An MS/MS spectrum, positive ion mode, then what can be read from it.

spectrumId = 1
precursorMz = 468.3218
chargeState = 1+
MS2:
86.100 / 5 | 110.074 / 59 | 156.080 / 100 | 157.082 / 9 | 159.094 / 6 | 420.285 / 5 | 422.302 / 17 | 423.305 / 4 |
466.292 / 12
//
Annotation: C28H41N3O3, [M+H]+: *NC(Cc1ncc[nH]1)C(=O)O with * = one 22:5 acyl chain or an isomer (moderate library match). Retention 259 s.

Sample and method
Source: Mus musculus
Acquired on: impact
Infection phase: pre
Treatment: Trypanosoma cruzi infection (CL+Luc)
Time: day 0 post-infection
Material: feces
Latitude and longitude as deposited: 32.84 N, 117.26 W
Extract: 50% methanol
Method: LC-MS C18 positive ESI, maXis Impact
Health: Chagas disease (infected)
